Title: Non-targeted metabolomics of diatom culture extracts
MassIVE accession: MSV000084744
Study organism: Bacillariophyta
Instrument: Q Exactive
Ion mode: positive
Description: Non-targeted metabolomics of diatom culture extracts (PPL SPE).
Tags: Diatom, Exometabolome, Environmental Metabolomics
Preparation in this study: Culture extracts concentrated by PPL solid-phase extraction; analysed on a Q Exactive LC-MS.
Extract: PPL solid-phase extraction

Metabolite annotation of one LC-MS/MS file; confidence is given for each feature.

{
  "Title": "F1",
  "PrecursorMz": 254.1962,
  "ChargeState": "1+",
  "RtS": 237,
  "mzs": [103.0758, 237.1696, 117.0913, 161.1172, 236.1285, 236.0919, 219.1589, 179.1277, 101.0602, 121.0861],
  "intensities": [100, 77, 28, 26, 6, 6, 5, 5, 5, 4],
  "assignment": ["C5H11O2+", "C11H25O5+ (loss of NH3)", "C6H13O2+", "C8H17O3+ (loss of C3H11NO2)", "", "", "C11H23O4+ (loss of H2O + NH3)", "C8H19O4+ (loss of C3H9NO)", "C5H9O2+", ""]
}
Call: C11H28NO5+; most likely C11H24O5 as [M+NH4]+. No structure assigned. Likely class: Organooxygen compounds. (p = 0.99).
Candidates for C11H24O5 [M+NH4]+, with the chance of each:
CC(O)COC(C)COC(C)COCCO: 28%
CC(CO)OCC(C)OCC(C)OCCO (in silico): 4%
not listed: 68%

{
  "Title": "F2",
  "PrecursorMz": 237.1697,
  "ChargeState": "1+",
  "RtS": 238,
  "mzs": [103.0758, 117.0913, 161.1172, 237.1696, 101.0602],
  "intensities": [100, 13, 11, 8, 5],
  "assignment": ["C5H11O2+", "C6H13O2+", "C8H17O3+ (loss of C3H8O2)", "precursor", "C5H9O2+"]
}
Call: Composition C11H25O5+; not identified further. Likely class: Organooxygen compounds. (p = 1.00)

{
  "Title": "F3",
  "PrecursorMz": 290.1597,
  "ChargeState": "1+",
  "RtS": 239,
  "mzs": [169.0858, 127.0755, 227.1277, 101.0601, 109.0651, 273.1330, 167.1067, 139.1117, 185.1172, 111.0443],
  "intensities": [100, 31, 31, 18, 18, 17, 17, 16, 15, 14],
  "assignment": ["C9H13O3+", "C7H11O2+", "C12H19O4+ (loss of CH5NO2)", "C5H9O2+", "C7H9O+", "", "C10H15O2+", "C9H15O+", "C10H17O3+", "C6H7O2+"]
}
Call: C13H24NO6+; most likely C13H20O6 as [M+NH4]+. No structure assigned. (p = 0.92).
Candidates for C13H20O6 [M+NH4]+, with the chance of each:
6,8-dioxotridecanedioic acid, O=C(O)CCCCC(=O)CC(=O)CCCCC(=O)O: 5%
CCC1CC(=O)OC(C)CC(=O)OC(C)CC(=O)O1: 3%
CC(C)(CC(=O)CC(=O)CC(C)(C)C(=O)O)C(=O)O (in silico): 3%
not listed: 89%

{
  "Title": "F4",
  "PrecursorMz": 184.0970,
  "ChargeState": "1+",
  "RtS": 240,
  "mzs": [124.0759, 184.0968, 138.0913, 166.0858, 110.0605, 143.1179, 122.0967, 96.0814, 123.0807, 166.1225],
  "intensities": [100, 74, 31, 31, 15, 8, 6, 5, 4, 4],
  "assignment": ["C7H10NO+ (loss of C2H4O2)", "precursor", "C8H12NO+ (loss of CH2O2)", "C9H12NO2+ (loss of H2O)", "C6H8NO+ (loss of C3H6O2)", "", "C8H12N+ (loss of CH2O3)", "C6H10N+ (loss of C3H4O3)", "", ""]
}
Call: Composition C9H14NO3+; not identified further. (p = 1.00)

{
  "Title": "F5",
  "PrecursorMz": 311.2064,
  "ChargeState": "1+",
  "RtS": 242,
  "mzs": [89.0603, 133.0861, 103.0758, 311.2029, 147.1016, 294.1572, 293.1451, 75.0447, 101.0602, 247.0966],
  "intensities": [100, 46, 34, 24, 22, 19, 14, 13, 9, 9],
  "assignment": ["C4H9O2+", "C6H13O3+", "C5H11O2+", "", "C7H15O3+", "", "", "C3H7O2+", "C5H9O2+", ""]
}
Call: C14H31O7+; most likely C14H30O7 as [M+H]+. No structure assigned. (p = 0.97)

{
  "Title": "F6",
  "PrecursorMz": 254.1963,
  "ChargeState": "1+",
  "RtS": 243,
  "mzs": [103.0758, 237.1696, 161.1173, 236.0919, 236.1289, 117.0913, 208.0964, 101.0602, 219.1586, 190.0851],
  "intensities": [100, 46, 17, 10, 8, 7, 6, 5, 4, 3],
  "assignment": ["C5H11O2+", "C11H25O5+ (loss of NH3)", "C8H17O3+ (loss of C3H11NO2)", "", "", "C6H13O2+", "", "C5H9O2+", "", ""]
}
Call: C11H28NO5+; most likely C11H24O5 as [M+NH4]+. No structure assigned. Likely class: Organooxygen compounds. (p = 0.97).
Candidates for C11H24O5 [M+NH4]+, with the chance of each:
CC(O)COC(C)COC(C)COCCO: 28%
CC(CO)OCC(C)OCC(C)OCCO (in silico): 4%
not listed: 68%

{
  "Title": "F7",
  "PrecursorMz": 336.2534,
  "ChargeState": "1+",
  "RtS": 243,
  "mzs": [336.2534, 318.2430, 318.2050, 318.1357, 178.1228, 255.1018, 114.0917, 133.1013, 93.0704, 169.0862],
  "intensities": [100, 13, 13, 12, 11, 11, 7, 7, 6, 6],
  "assignment": ["precursor", "C20H32NO2+ (loss of H2O)", "", "", "C11H16NO+", "", "C6H12NO+", "C10H13+", "C7H9+", "C9H13O3+"]
}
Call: Composition C20H34NO3+; not identified further. (p = 1.00)

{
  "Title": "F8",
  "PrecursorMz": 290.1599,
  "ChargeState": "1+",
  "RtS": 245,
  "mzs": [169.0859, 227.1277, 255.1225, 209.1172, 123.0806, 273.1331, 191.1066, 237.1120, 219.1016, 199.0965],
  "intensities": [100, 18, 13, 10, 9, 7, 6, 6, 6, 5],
  "assignment": ["C9H13O3+", "C12H19O4+ (loss of CH5NO2)", "C13H19O5+ (loss of H2O + NH3)", "C12H17O3+ (loss of CH7NO3)", "", "", "C12H15O2+ (loss of CH9NO4)", "C13H17O4+ (loss of 2 H2O + NH3)", "C13H15O3+ (loss of H9NO3)", "C10H15O4+ (loss of C3H9NO2)"]
}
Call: C13H24NO6+; most likely C13H20O6 as [M+NH4]+. No structure assigned. (p = 0.98)
